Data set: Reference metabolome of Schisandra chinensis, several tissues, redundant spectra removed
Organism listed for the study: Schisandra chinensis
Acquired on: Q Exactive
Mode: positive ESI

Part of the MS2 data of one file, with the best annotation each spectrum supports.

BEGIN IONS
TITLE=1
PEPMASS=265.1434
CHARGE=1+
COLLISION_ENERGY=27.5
265.1434 41 C15H21O4+ (precursor)
247.1329 100 C15H19O3+
201.1273 18 C14H17O+
173.1326 9 C13H17+
149.0961 58 C10H13O+
131.0856 12 C10H11+
123.0806 8 C8H11O+
121.0650 10 C8H9O+
105.0702 11 C8H9+
95.0861 8 C7H11+
93.0705 10 C7H9+
91.0548 10 C7H7+
81.0705 11 C6H9+
79.0549 10 C6H7+
END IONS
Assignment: Ion formula C15H21O4+; adduct and structure open.

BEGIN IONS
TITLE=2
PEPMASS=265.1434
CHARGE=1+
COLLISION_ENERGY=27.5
265.1433 36 C15H21O4+ (precursor)
247.1330 28 C15H19O3+
232.1093 8
221.1172 10 C13H17O3+
216.1146 40 C14H16O2+•
206.0937 8
201.0909 14 C13H13O2+
192.0781 7
190.0987 8
181.0859 100 C10H13O3+
173.0961 10 C12H13O+
166.0626 24 C9H10O3+•
148.0518 12 C9H8O2+•
59.0500 8 C3H7O+
END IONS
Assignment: Ion formula C15H21O4+; adduct and structure open.

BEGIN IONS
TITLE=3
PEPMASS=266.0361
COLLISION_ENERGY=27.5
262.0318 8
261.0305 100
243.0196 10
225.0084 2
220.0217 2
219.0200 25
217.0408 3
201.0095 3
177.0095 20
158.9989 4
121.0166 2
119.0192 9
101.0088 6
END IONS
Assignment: No annotation.

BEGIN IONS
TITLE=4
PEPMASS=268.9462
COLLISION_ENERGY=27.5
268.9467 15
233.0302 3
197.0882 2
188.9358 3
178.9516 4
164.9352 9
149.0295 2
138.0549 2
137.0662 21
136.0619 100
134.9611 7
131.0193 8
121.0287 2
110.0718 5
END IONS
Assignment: Unknown.

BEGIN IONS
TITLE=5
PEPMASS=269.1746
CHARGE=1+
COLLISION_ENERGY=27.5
269.1749 41 C15H25O4+ (precursor)
159.1169 20 C12H15+
149.1326 54 C11H17+
121.1014 23 C9H13+
107.0860 37 C8H11+
95.0861 25 C7H11+
93.0704 70 C7H9+
91.0548 25 C7H7+
81.0706 100 C6H9+
79.0549 50 C6H7+
69.0707 32 C5H9+
67.0551 75 C5H7+
57.0344 40 C3H5O+
55.0551 20 C4H7+
END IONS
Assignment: Ion formula C15H25O4+; adduct and structure open.

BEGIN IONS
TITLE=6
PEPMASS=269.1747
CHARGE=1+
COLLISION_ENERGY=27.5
269.1744 40 C15H25O4+ (precursor)
181.0861 23 C10H13O3+
149.1326 53 C11H17+
121.1014 27 C9H13+
107.0859 37 C8H11+
95.0860 28 C7H11+
93.0704 72 C7H9+
91.0548 25 C7H7+
81.0706 100 C6H9+
79.0549 52 C6H7+
69.0707 35 C5H9+
67.0550 85 C5H7+
57.0344 42 C3H5O+
55.0551 24 C4H7+
END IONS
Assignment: Ion formula C15H25O4+; adduct and structure open.

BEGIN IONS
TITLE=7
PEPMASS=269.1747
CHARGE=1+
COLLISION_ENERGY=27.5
269.1749 40 C15H25O4+ (precursor)
159.1169 21 C12H15+
149.1326 51 C11H17+
121.1014 23 C9H13+
107.0860 38 C8H11+
95.0861 25 C7H11+
93.0704 75 C7H9+
91.0548 25 C7H7+
83.0862 20 C6H11+
81.0706 100 C6H9+
79.0549 53 C6H7+
69.0707 34 C5H9+
67.0551 81 C5H7+
57.0344 38 C3H5O+
END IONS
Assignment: Ion formula C15H25O4+; adduct and structure open.

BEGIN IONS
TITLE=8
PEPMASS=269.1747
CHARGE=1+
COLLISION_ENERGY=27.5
269.1749 49 C15H25O4+ (precursor)
159.1169 20 C12H15+
149.1326 41 C11H17+
107.0859 37 C8H11+
95.0861 31 C7H11+
93.0704 72 C7H9+
91.0548 30 C7H7+
83.0862 21 C6H11+
81.0706 100 C6H9+
79.0549 57 C6H7+
69.0707 26 C5H9+
67.0551 82 C5H7+
57.0344 32 C3H5O+
55.0551 23 C4H7+
END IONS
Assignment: Ion formula C15H25O4+; adduct and structure open.

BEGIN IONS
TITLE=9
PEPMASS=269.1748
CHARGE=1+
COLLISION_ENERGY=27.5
269.1745 34 C15H25O4+ (precursor)
149.1326 36 C11H17+
123.1171 49 C9H15+
107.0860 60 C8H11+
105.0704 32 C8H9+
101.0602 39 C5H9O2+
95.0861 44 C7H11+
93.0704 68 C7H9+
91.0547 34 C7H7+
81.0706 100 C6H9+
79.0549 34 C6H7+
69.0707 31 C5H9+
67.0551 64 C5H7+
55.0551 49 C4H7+
END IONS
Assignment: Ion formula C15H25O4+; adduct and structure open.

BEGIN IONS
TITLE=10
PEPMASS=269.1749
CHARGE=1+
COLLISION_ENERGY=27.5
251.1643 100 C15H23O3+
233.1542 10 C15H21O2+
215.1432 13 C15H19O+
203.1431 10 C14H19O+
193.1224 25 C12H17O2+
175.1119 18 C12H15O+
147.1169 17 C11H15+
145.1012 16 C11H13+
133.1013 12 C10H13+
121.1015 14 C9H13+
119.0858 14 C9H11+
105.0703 21 C8H9+
93.0705 12 C7H9+
81.0706 21 C6H9+
END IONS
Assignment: Likely formula C15H24O4 ([M+H]+, ion C15H25O4+).

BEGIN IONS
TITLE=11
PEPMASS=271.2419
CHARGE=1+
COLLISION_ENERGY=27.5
271.2419 100 C20H31+ (precursor)
215.1795 15 C16H23+
201.1638 15 C15H21+
161.1326 20 C12H17+
159.1170 18 C12H15+
133.1012 16 C10H13+
121.1014 18 C9H13+
119.0858 24 C9H11+
109.1016 20 C8H13+
107.0860 20 C8H11+
105.0703 18 C8H9+
95.0861 32 C7H11+
81.0706 33 C6H9+
69.0707 21 C5H9+
END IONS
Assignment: Ion formula C20H31+; adduct and structure open.

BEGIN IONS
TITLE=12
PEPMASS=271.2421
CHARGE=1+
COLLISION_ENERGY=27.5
271.2420 100 C20H31+ (precursor)
161.1327 19 C12H17+
159.1172 18 C12H15+
147.1169 18 C11H15+
145.1012 17 C11H13+
121.1015 22 C9H13+
119.0858 28 C9H11+
109.1015 26 C8H13+
107.0859 26 C8H11+
105.0703 25 C8H9+
95.0861 33 C7H11+
93.0705 21 C7H9+
81.0706 35 C6H9+
69.0707 18 C5H9+
END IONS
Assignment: Ion formula C20H31+; adduct and structure open.

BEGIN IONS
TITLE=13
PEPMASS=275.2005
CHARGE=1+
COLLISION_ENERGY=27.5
275.2006 100 C18H27O2+ (precursor)
147.1168 15 C11H15+
133.1013 19 C10H13+
131.0856 15 C10H11+
119.0858 20 C9H11+
107.0859 16 C8H11+
105.0703 36 C8H9+
95.0860 13 C7H11+
93.0704 24 C7H9+
91.0548 27 C7H7+
81.0705 23 C6H9+
79.0549 18 C6H7+
67.0550 18 C5H7+
55.0551 12 C4H7+
END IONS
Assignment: Ion formula C18H27O2+; adduct and structure open.

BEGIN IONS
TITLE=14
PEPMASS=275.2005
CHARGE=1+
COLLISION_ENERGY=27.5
275.2007 100 C18H27O2+ (precursor)
161.1326 26 C12H17+
147.1169 35 C11H15+
133.1013 31 C10H13+
121.1014 20 C9H13+
119.0858 32 C9H11+
107.0860 19 C8H11+
105.0703 35 C8H9+
95.0860 26 C7H11+
93.0704 28 C7H9+
91.0548 31 C7H7+
81.0706 28 C6H9+
79.0549 19 C6H7+
67.0551 22 C5H7+
END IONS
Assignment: Ion formula C18H27O2+; adduct and structure open.

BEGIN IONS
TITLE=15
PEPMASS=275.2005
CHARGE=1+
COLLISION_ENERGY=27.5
275.2007 100 C18H27O2+ (precursor)
147.1168 24 C11H15+
145.1012 16 C11H13+
133.1013 29 C10H13+
131.0857 15 C10H11+
119.0858 33 C9H11+
107.0859 23 C8H11+
105.0703 47 C8H9+
95.0860 24 C7H11+
93.0705 26 C7H9+
91.0548 34 C7H7+
81.0706 31 C6H9+
79.0549 21 C6H7+
67.0551 20 C5H7+
END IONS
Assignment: Ion formula C18H27O2+; adduct and structure open. Likely class: Fatty Acyls.

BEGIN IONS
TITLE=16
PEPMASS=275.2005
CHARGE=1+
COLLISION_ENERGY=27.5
275.2017 31 C18H27O2+ (precursor)
191.1431 100 C13H19O+
181.1224 16 C11H17O2+
171.1171 5 C13H15+
135.0806 17 C9H11O+
123.0807 14 C8H11O+
121.1015 6 C9H13+
119.0858 7 C9H11+
111.0807 21 C7H11O+
107.0860 5 C8H11+
105.0703 5 C8H9+
95.0861 8 C7H11+
93.0703 7 C7H9+
69.0701 10 C5H9+
END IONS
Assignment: Ion formula C18H27O2+; adduct and structure open.

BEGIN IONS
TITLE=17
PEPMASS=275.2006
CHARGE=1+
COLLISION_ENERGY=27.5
275.2006 69 C18H27O2+ (precursor)
147.1169 20 C11H15+
145.1012 13 C11H13+
133.1013 54 C10H13+
131.0856 20 C10H11+
119.0858 39 C9H11+
105.0703 100 C8H9+
95.0860 12 C7H11+
93.0704 20 C7H9+
91.0548 58 C7H7+
81.0706 35 C6H9+
79.0549 19 C6H7+
67.0551 17 C5H7+
55.0551 18 C4H7+
END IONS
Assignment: Ion formula C18H27O2+; adduct and structure open. Likely class: Fatty Acyls.

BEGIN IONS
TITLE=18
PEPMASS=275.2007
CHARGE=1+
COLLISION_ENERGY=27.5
275.2010 100 C18H27O2+ (precursor)
159.1169 17 C12H15+
147.1170 19 C11H15+
145.1012 16 C11H13+
133.1013 34 C10H13+
131.0856 18 C10H11+
119.0859 37 C9H11+
107.0859 16 C8H11+
105.0704 49 C8H9+
93.0704 25 C7H9+
91.0548 38 C7H7+
81.0706 24 C6H9+
79.0550 25 C6H7+
67.0551 20 C5H7+
END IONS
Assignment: Ion formula C18H27O2+; adduct and structure open.

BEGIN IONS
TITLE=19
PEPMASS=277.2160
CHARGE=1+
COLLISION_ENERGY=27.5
277.2180 87 C18H29O2+ (precursor)
235.1479 55
221.1328 59
219.1166 56
151.1117 56 C10H15O+
105.0703 57 C8H9+
95.0497 57 C6H7O+
93.0704 100 C7H9+
91.0547 59 C7H7+
81.0705 85 C6H9+
81.0341 77 C5H5O+
79.0549 78 C6H7+
69.0706 56 C5H9+
67.0550 96 C5H7+
END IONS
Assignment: Ion formula C18H29O2+; adduct and structure open.

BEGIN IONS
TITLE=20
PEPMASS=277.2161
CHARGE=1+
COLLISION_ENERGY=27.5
277.2162 88 C18H29O2+ (precursor)
149.1325 27 C11H17+
135.1169 62 C10H15+
121.1013 62 C9H13+
107.0859 53 C8H11+
105.0703 19 C8H9+
95.0861 28 C7H11+
93.0704 100 C7H9+
91.0548 25 C7H7+
81.0705 37 C6H9+
79.0549 72 C6H7+
69.0707 15 C5H9+
67.0551 33 C5H7+
55.0551 20 C4H7+
END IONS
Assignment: Ion formula C18H29O2+; adduct and structure open.
